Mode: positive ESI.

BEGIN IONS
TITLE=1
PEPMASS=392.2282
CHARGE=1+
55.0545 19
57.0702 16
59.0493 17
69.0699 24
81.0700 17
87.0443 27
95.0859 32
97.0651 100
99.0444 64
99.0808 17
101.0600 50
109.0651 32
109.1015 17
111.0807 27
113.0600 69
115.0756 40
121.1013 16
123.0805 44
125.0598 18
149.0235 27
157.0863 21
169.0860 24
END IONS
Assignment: C18H34NO8+; most likely C18H30O8 as [M+NH4]+. No structure assigned. Elutes at 10.9 min.
Peak assignments: 169.0860 C9H13O3+ | 157.0863 C8H13O3+ | 149.0235 C8H5O3+ | 125.0598 C7H9O2+ | 115.0756 C6H11O2+ | 113.0600 C6H9O2+ | 111.0807 C7H11O+ | 109.1015 C8H13+ | 109.0651 C7H9O+ | 101.0600 C5H9O2+ | 99.0808 C6H11O+ | 99.0444 C5H7O2+ | 97.0651 C6H9O+ | 95.0859 C7H11+ | 87.0443 C4H7O2+ | 81.0700 C6H9+ | 69.0699 C5H9+ | 59.0493 C3H7O+ | 57.0702 C4H9+ | 55.0545 C4H7+
Possible structures for C18H30O8 [M+NH4]+ (probability): CC(OCC1CO1)C(OCC1CO1)C(OCC1CO1)C(C)OCC1CO1 (6%) | C(OCC(COCC1CO1)C(COCC1CO1)COCC1CO1)C1CO1 (4%) | not listed (90%)

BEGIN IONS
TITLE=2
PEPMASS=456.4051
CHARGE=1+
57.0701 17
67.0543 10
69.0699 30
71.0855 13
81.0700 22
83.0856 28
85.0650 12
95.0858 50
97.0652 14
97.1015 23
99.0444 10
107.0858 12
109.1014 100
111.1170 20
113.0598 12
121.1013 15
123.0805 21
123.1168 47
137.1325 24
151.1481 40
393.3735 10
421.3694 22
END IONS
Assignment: Ion formula C27H54NO4+; adduct and structure open. Elutes at 10.8 min.
Peak assignments: 393.3735 C26H49O2+ | 151.1481 C11H19+ | 137.1325 C10H17+ | 123.1168 C9H15+ | 113.0598 C6H9O2+ | 111.1170 C8H15+ | 109.1014 C8H13+ | 107.0858 C8H11+ | 99.0444 C5H7O2+ | 97.1015 C7H13+ | 97.0652 C6H9O+ | 95.0858 C7H11+ | 85.0650 C5H9O+ | 83.0856 C6H11+ | 81.0700 C6H9+ | 71.0855 C5H11+ | 69.0699 C5H9+ | 67.0543 C5H7+ | 57.0701 C4H9+

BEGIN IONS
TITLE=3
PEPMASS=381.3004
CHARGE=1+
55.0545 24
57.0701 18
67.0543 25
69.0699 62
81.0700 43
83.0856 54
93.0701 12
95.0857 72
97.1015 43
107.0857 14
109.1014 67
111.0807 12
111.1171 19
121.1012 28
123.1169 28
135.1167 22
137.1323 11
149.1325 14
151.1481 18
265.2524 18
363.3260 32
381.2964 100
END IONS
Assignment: No annotation. Elutes at 10.7 min.

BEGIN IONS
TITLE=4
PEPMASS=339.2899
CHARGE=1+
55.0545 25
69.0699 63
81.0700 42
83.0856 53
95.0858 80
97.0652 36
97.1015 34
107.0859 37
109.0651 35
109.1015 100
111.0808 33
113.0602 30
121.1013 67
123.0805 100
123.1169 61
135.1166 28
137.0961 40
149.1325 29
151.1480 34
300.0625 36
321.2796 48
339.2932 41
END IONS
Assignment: Ion formula C21H39O3+; adduct and structure open. Elutes at 10.8 min.
Peak assignments: 339.2932 C21H39O3+ (precursor) | 321.2796 C21H37O2+ | 151.1480 C11H19+ | 149.1325 C11H17+ | 137.0961 C9H13O+ | 135.1166 C10H15+ | 123.1169 C9H15+ | 113.0602 C6H9O2+ | 111.0808 C7H11O+ | 109.1015 C8H13+ | 109.0651 C7H9O+ | 107.0859 C8H11+ | 97.1015 C7H13+ | 97.0652 C6H9O+ | 95.0858 C7H11+ | 83.0856 C6H11+ | 81.0700 C6H9+ | 69.0699 C5H9+ | 55.0545 C4H7+

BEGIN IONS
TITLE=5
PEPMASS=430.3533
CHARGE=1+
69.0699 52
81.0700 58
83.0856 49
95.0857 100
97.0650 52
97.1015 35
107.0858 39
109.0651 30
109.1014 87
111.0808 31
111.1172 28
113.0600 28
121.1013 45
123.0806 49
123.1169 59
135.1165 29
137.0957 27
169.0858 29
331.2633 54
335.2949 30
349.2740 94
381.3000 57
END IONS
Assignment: Ion formula C24H48NO5+; adduct and structure open. Elutes at 10.8 min.
Peak assignments: 381.3000 C23H41O4+ | 349.2740 C22H37O3+ | 335.2949 C22H39O2+ | 331.2633 C22H35O2+ | 169.0858 C9H13O3+ | 137.0957 C9H13O+ | 135.1165 C10H15+ | 123.1169 C9H15+ | 113.0600 C6H9O2+ | 111.1172 C8H15+ | 111.0808 C7H11O+ | 109.1014 C8H13+ | 109.0651 C7H9O+ | 107.0858 C8H11+ | 97.1015 C7H13+ | 97.0650 C6H9O+ | 95.0857 C7H11+ | 83.0856 C6H11+ | 81.0700 C6H9+ | 69.0699 C5H9+

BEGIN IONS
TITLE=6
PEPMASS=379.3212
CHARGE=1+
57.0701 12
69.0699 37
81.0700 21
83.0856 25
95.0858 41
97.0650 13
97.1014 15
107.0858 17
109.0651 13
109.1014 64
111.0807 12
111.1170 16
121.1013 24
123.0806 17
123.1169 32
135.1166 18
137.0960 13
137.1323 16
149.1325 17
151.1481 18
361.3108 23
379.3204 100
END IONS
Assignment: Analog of tCFA15 (CC1=C(CCCCCCCCCCCCCCCO)C(C)(C)CCC1=O); mass difference +13.9793, +O -H2. Likely C24H42O3, observed as [M+H]+. The link is tentative. Elutes at 10.6 min.
Peak assignments: 379.3204 C24H43O3+ (precursor) | 361.3108 C24H41O2+ | 149.1325 C11H17+ | 137.1323 C10H17+ | 137.0960 C9H13O+ | 135.1166 C10H15+ | 123.1169 C9H15+ | 111.1170 C8H15+ | 111.0807 C7H11O+ | 109.1014 C8H13+ | 109.0651 C7H9O+ | 107.0858 C8H11+ | 97.1014 C7H13+ | 97.0650 C6H9O+ | 95.0858 C7H11+ | 83.0856 C6H11+ | 81.0700 C6H9+ | 69.0699 C5H9+ | 57.0701 C4H9+

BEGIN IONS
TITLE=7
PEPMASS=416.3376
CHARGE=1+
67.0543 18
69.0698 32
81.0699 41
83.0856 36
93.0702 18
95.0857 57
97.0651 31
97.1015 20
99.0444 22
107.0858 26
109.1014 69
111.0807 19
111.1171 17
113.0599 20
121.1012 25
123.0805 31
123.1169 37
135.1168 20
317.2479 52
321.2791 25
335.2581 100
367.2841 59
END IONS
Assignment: Ion formula C23H46NO5+; adduct and structure open. Elutes at 10.6 min.
Peak assignments: 367.2841 C22H39O4+ | 335.2581 C21H35O3+ | 321.2791 C21H37O2+ | 317.2479 C21H33O2+ | 135.1168 C10H15+ | 123.1169 C9H15+ | 113.0599 C6H9O2+ | 111.1171 C8H15+ | 111.0807 C7H11O+ | 109.1014 C8H13+ | 107.0858 C8H11+ | 99.0444 C5H7O2+ | 97.1015 C7H13+ | 97.0651 C6H9O+ | 95.0857 C7H11+ | 93.0702 C7H9+ | 83.0856 C6H11+ | 81.0699 C6H9+ | 69.0698 C5H9+ | 67.0543 C5H7+

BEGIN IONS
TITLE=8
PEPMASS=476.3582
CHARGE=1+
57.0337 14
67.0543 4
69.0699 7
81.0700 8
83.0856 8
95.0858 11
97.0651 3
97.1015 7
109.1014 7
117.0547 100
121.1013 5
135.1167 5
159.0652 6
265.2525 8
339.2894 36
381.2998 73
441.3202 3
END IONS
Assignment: C25H50NO7+; most likely C25H46O7 as [M+NH4]+. No structure assigned. Elutes at 10.7 min.
Peak assignments: 381.2998 C23H41O4+ | 339.2894 C21H39O3+ | 265.2525 C18H33O+ | 159.0652 C7H11O4+ | 135.1167 C10H15+ | 117.0547 C5H9O3+ | 109.1014 C8H13+ | 97.1015 C7H13+ | 95.0858 C7H11+ | 83.0856 C6H11+ | 81.0700 C6H9+ | 69.0699 C5H9+ | 67.0543 C5H7+ | 57.0337 C3H5O+
Possible structures for C25H46O7 [M+NH4]+ (probability): CCCCCCCCCCCCCCCC(CC(=O)OC(CO)COC(C)=O)OC(C)=O (9%) | not listed (91%)

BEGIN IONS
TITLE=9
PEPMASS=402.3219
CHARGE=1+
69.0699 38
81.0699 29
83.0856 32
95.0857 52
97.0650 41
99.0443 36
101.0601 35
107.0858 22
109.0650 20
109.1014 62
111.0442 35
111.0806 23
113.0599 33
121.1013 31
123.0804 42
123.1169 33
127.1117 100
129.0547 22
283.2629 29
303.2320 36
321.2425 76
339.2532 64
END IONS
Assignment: Ion formula C22H44NO5+; adduct and structure open. Elutes at 10.7 min.
Peak assignments: 339.2532 C20H35O4+ | 321.2425 C20H33O3+ | 303.2320 C20H31O2+ | 283.2629 C18H35O2+ | 129.0547 C6H9O3+ | 127.1117 C8H15O+ | 123.1169 C9H15+ | 113.0599 C6H9O2+ | 111.0806 C7H11O+ | 111.0442 C6H7O2+ | 109.1014 C8H13+ | 109.0650 C7H9O+ | 107.0858 C8H11+ | 101.0601 C5H9O2+ | 99.0443 C5H7O2+ | 97.0650 C6H9O+ | 95.0857 C7H11+ | 83.0856 C6H11+ | 81.0699 C6H9+ | 69.0699 C5H9+

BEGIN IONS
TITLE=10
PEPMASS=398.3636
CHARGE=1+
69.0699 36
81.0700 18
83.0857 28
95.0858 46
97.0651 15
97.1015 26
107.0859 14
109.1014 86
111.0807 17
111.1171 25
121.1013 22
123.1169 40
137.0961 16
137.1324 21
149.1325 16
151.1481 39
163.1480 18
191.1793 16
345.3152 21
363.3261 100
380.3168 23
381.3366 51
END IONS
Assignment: C24H48NO3+; most likely C24H44O3 as [M+NH4]+. No structure assigned. Elutes at 10.7 min.
Peak assignments: 381.3366 C24H45O3+ | 363.3261 C24H43O2+ | 345.3152 C24H41O+ | 191.1793 C14H23+ | 163.1480 C12H19+ | 151.1481 C11H19+ | 149.1325 C11H17+ | 137.1324 C10H17+ | 137.0961 C9H13O+ | 123.1169 C9H15+ | 111.1171 C8H15+ | 111.0807 C7H11O+ | 109.1014 C8H13+ | 107.0859 C8H11+ | 97.1015 C7H13+ | 97.0651 C6H9O+ | 95.0858 C7H11+ | 83.0857 C6H11+ | 81.0700 C6H9+ | 69.0699 C5H9+

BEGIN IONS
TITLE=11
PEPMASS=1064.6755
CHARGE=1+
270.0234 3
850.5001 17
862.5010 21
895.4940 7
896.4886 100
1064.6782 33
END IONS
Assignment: Unknown. Elutes at 11.0 min.

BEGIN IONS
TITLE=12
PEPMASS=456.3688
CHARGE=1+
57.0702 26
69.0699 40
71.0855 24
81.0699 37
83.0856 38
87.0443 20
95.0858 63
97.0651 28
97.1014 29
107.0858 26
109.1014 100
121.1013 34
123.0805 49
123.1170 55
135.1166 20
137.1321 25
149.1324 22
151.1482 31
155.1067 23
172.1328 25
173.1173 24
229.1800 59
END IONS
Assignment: Ion formula C26H50NO5+; adduct and structure open. Elutes at 10.6 min.
Peak assignments: 229.1800 C13H25O3+ | 173.1173 C9H17O3+ | 172.1328 C9H18NO2+ | 155.1067 C9H15O2+ | 151.1482 C11H19+ | 149.1324 C11H17+ | 137.1321 C10H17+ | 135.1166 C10H15+ | 123.1170 C9H15+ | 109.1014 C8H13+ | 107.0858 C8H11+ | 97.1014 C7H13+ | 97.0651 C6H9O+ | 95.0858 C7H11+ | 87.0443 C4H7O2+ | 83.0856 C6H11+ | 81.0699 C6H9+ | 71.0855 C5H11+ | 69.0699 C5H9+ | 57.0702 C4H9+

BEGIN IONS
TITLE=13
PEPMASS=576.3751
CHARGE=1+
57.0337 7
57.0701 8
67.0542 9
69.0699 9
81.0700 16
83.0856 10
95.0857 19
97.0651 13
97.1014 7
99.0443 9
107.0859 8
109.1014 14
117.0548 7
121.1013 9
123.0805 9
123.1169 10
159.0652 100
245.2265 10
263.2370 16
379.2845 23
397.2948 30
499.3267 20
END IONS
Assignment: C29H54NO10+; most likely C29H50O10 as [M+NH4]+. No structure assigned. Elutes at 10.6 min.
Peak assignments: 499.3267 C27H47O8+ | 397.2948 C23H41O5+ | 379.2845 C23H39O4+ | 263.2370 C18H31O+ | 245.2265 C18H29+ | 159.0652 C7H11O4+ | 123.1169 C9H15+ | 117.0548 C5H9O3+ | 109.1014 C8H13+ | 107.0859 C8H11+ | 99.0443 C5H7O2+ | 97.1014 C7H13+ | 97.0651 C6H9O+ | 95.0857 C7H11+ | 83.0856 C6H11+ | 81.0700 C6H9+ | 69.0699 C5H9+ | 67.0542 C5H7+ | 57.0701 C4H9+ | 57.0337 C3H5O+
Possible structures for C29H50O10 [M+NH4]+ (probability): 2,3-diacetyloxypropyl 9,10-diacetyloxyoctadecanoate, CCCCCCCCC(OC(C)=O)C(CCCCCCCC(=O)OCC(COC(C)=O)OC(C)=O)OC(C)=O (11%) | 1,3-diacetyloxypropan-2-yl 9,10-diacetyloxyoctadecanoate, CCCCCCCCC(OC(C)=O)C(CCCCCCCC(=O)OC(COC(C)=O)COC(C)=O)OC(C)=O (3%) | not listed (86%)

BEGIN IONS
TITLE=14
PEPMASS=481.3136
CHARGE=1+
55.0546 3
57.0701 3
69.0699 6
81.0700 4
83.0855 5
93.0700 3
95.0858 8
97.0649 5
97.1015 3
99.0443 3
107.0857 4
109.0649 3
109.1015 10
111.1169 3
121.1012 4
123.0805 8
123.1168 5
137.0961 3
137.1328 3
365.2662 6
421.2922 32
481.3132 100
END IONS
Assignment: C25H46NaO7+; most likely C25H46O7 as [M+Na]+. No structure assigned. Elutes at 10.7 min.
Peak assignments: 481.3132 C25H46NaO7+ (precursor) | 421.2922 C23H42NaO5+ | 365.2662 C20H38NaO4+ | 137.1328 C10H17+ | 137.0961 C9H13O+ | 123.1168 C9H15+ | 111.1169 C8H15+ | 109.1015 C8H13+ | 109.0649 C7H9O+ | 107.0857 C8H11+ | 99.0443 C5H7O2+ | 97.1015 C7H13+ | 97.0649 C6H9O+ | 95.0858 C7H11+ | 93.0700 C7H9+ | 83.0855 C6H11+ | 81.0700 C6H9+ | 69.0699 C5H9+ | 57.0701 C4H9+ | 55.0546 C4H7+

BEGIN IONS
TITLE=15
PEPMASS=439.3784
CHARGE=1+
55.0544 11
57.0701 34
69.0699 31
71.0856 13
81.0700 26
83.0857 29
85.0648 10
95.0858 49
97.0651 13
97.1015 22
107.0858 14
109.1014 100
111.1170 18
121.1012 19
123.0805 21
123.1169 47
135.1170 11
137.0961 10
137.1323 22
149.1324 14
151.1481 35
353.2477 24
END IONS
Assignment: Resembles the [M+H]+ spectrum of MG 24:1 (m/z 441.3938); the precursor differs by -H2. That gives C27H50O4 ([M+H]+). Treat the relationship as a lead only. Elutes at 10.9 min.
Peak assignments: 151.1481 C11H19+ | 149.1324 C11H17+ | 137.1323 C10H17+ | 137.0961 C9H13O+ | 135.1170 C10H15+ | 123.1169 C9H15+ | 111.1170 C8H15+ | 109.1014 C8H13+ | 107.0858 C8H11+ | 97.1015 C7H13+ | 97.0651 C6H9O+ | 95.0858 C7H11+ | 85.0648 C5H9O+ | 83.0857 C6H11+ | 81.0700 C6H9+ | 71.0856 C5H11+ | 69.0699 C5H9+ | 57.0701 C4H9+ | 55.0544 C4H7+

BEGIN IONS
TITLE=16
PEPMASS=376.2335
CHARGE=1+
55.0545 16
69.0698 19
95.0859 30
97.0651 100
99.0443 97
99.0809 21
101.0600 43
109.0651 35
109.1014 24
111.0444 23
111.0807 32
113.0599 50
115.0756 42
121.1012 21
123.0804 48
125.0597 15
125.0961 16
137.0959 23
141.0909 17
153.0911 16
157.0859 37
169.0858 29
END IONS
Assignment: Ion formula C18H34NO7+; adduct and structure open. Elutes at 10.8 min.
Peak assignments: 169.0858 C9H13O3+ | 157.0859 C8H13O3+ | 153.0911 C9H13O2+ | 141.0909 C8H13O2+ | 137.0959 C9H13O+ | 125.0961 C8H13O+ | 125.0597 C7H9O2+ | 115.0756 C6H11O2+ | 113.0599 C6H9O2+ | 111.0807 C7H11O+ | 111.0444 C6H7O2+ | 109.1014 C8H13+ | 109.0651 C7H9O+ | 101.0600 C5H9O2+ | 99.0809 C6H11O+ | 99.0443 C5H7O2+ | 97.0651 C6H9O+ | 95.0859 C7H11+ | 69.0698 C5H9+ | 55.0545 C4H7+

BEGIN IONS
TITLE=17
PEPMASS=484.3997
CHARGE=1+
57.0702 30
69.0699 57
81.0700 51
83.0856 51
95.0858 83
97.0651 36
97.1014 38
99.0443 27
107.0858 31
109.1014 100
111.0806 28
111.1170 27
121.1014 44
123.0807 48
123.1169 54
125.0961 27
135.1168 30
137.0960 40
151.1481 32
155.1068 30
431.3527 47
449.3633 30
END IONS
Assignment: Ion formula C28H54NO5+; adduct and structure open. Elutes at 10.6 min.
Peak assignments: 449.3633 C28H49O4+ | 431.3527 C28H47O3+ | 155.1068 C9H15O2+ | 151.1481 C11H19+ | 137.0960 C9H13O+ | 135.1168 C10H15+ | 125.0961 C8H13O+ | 123.1169 C9H15+ | 111.1170 C8H15+ | 111.0806 C7H11O+ | 109.1014 C8H13+ | 107.0858 C8H11+ | 99.0443 C5H7O2+ | 97.1014 C7H13+ | 97.0651 C6H9O+ | 95.0858 C7H11+ | 83.0856 C6H11+ | 81.0700 C6H9+ | 69.0699 C5H9+ | 57.0702 C4H9+

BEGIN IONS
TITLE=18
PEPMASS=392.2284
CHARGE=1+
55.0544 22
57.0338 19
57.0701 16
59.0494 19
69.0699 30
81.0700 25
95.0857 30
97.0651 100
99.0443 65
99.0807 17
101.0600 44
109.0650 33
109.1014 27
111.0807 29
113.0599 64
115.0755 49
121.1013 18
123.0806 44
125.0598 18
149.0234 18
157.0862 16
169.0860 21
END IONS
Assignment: Tentative composition C18H34NO8+. Elutes at 10.5 min.
Peak assignments: 169.0860 C9H13O3+ | 157.0862 C8H13O3+ | 149.0234 C8H5O3+ | 125.0598 C7H9O2+ | 115.0755 C6H11O2+ | 113.0599 C6H9O2+ | 111.0807 C7H11O+ | 109.1014 C8H13+ | 109.0650 C7H9O+ | 101.0600 C5H9O2+ | 99.0807 C6H11O+ | 99.0443 C5H7O2+ | 97.0651 C6H9O+ | 95.0857 C7H11+ | 81.0700 C6H9+ | 69.0699 C5H9+ | 59.0494 C3H7O+ | 57.0701 C4H9+ | 57.0338 C3H5O+ | 55.0544 C4H7+

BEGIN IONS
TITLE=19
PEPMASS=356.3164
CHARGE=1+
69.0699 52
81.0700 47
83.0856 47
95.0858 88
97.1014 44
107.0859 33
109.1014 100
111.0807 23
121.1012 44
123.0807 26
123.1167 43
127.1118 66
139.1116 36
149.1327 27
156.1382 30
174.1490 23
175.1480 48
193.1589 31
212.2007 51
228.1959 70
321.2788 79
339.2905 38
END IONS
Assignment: Ion formula C21H42NO3+; adduct and structure open. Elutes at 10.4 min.
Peak assignments: 339.2905 C21H39O3+ | 321.2788 C21H37O2+ | 228.1959 C13H26NO2+ | 212.2007 C13H26NO+ | 193.1589 C13H21O+ | 175.1480 C13H19+ | 174.1490 C9H20NO2+ | 156.1382 C9H18NO+ | 149.1327 C11H17+ | 139.1116 C9H15O+ | 127.1118 C8H15O+ | 123.1167 C9H15+ | 111.0807 C7H11O+ | 109.1014 C8H13+ | 107.0859 C8H11+ | 97.1014 C7H13+ | 95.0858 C7H11+ | 83.0856 C6H11+ | 81.0700 C6H9+ | 69.0699 C5H9+

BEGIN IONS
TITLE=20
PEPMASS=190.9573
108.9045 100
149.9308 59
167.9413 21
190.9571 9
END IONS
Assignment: Unknown. Elutes at 10.5 min.

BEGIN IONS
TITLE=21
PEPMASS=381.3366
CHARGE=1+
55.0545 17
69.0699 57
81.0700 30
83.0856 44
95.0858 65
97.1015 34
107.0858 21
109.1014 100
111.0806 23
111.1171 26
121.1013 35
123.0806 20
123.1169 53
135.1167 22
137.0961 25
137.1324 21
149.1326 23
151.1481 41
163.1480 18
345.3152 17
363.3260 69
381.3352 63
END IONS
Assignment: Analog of FA 22:1; mass difference +42.0106, +C2H2O. Ion C24H45O3+, neutral C24H44O3. The scaffold is a hypothesis. Elutes at 10.8 min.
Peak assignments: 381.3352 C24H45O3+ (precursor) | 363.3260 C24H43O2+ | 345.3152 C24H41O+ | 163.1480 C12H19+ | 151.1481 C11H19+ | 149.1326 C11H17+ | 137.1324 C10H17+ | 137.0961 C9H13O+ | 135.1167 C10H15+ | 123.1169 C9H15+ | 111.1171 C8H15+ | 111.0806 C7H11O+ | 109.1014 C8H13+ | 107.0858 C8H11+ | 97.1015 C7H13+ | 95.0858 C7H11+ | 83.0856 C6H11+ | 81.0700 C6H9+ | 69.0699 C5H9+ | 55.0545 C4H7+

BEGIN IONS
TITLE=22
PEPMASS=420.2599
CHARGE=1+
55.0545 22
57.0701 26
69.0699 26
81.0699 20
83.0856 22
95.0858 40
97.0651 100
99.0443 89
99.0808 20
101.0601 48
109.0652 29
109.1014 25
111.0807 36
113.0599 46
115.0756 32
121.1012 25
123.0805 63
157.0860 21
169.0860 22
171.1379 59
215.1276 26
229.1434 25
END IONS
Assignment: C20H38NO8+; most likely C20H34O8 as [M+NH4]+. No structure assigned. Elutes at 10.7 min.
Peak assignments: 229.1434 C12H21O4+ | 215.1276 C11H19O4+ | 171.1379 C10H19O2+ | 169.0860 C9H13O3+ | 157.0860 C8H13O3+ | 115.0756 C6H11O2+ | 113.0599 C6H9O2+ | 111.0807 C7H11O+ | 109.1014 C8H13+ | 109.0652 C7H9O+ | 101.0601 C5H9O2+ | 99.0808 C6H11O+ | 99.0443 C5H7O2+ | 97.0651 C6H9O+ | 95.0858 C7H11+ | 83.0856 C6H11+ | 81.0699 C6H9+ | 69.0699 C5H9+ | 57.0701 C4H9+ | 55.0545 C4H7+

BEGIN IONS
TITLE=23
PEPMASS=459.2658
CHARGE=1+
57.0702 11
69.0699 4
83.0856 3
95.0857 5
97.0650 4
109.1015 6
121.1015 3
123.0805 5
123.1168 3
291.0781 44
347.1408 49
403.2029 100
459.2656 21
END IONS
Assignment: Formula C27H39O4P ([M+H]+), rings plus double bonds: 9. No structure assigned. Elutes at 11.1 min.
Peak assignments: 459.2656 C27H40O4P+ (precursor) | 403.2029 C23H32O4P+ | 347.1408 C19H24O4P+ | 291.0781 C15H16O4P+ | 109.1015 C8H13+ | 97.0650 C6H9O+ | 95.0857 C7H11+ | 57.0702 C4H9+

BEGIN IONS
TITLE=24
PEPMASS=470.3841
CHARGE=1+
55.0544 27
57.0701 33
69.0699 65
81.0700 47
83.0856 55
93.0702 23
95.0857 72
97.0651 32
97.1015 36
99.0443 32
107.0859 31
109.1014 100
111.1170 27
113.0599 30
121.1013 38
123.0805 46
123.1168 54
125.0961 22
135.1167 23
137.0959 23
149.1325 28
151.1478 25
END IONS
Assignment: C27H52NO5+; most likely C27H48O5 as [M+NH4]+. No structure assigned. Elutes at 10.7 min.
Peak assignments: 151.1478 C11H19+ | 149.1325 C11H17+ | 137.0959 C9H13O+ | 135.1167 C10H15+ | 125.0961 C8H13O+ | 123.1168 C9H15+ | 113.0599 C6H9O2+ | 111.1170 C8H15+ | 109.1014 C8H13+ | 107.0859 C8H11+ | 99.0443 C5H7O2+ | 97.1015 C7H13+ | 97.0651 C6H9O+ | 95.0857 C7H11+ | 93.0702 C7H9+ | 83.0856 C6H11+ | 81.0700 C6H9+ | 69.0699 C5H9+ | 57.0701 C4H9+ | 55.0544 C4H7+

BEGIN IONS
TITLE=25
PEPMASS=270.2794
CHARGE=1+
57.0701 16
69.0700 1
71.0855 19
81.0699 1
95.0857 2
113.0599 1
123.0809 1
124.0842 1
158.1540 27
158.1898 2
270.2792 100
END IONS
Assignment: C17H36NO+; most likely C17H35NO as [M+H]+. No structure assigned. Elutes at 10.9 min.
Peak assignments: 270.2792 C17H36NO+ (precursor) | 158.1898 C10H24N+ | 158.1540 C9H20NO+ | 95.0857 C7H11+ | 81.0699 C6H9+ | 71.0855 C5H11+ | 57.0701 C4H9+
Possible structures for C17H35NO [M+H]+ (probability): N,N-bis(2-ethylhexyl)formamide, CCCCC(CC)CN(C=O)CC(CC)CCCC (28%) | N,N-dioctylformamide, CCCCCCCCN(C=O)CCCCCCCC (6%) | N-octylnonanamide, CCCCCCCCNC(=O)CCCCCCCC (4%) | not listed (62%)

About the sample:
Source given for the study: environmental samples
Acquired on: Q Exactive
Extract: solid phase extraction (PPL)
Material: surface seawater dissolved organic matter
Method: positive mode, MS2 DDA, Q Exactive
Setting: pier surface seawater
Title: DOM Inter-Lab LC-MS/MS study - SIO DOM sample
MassIVE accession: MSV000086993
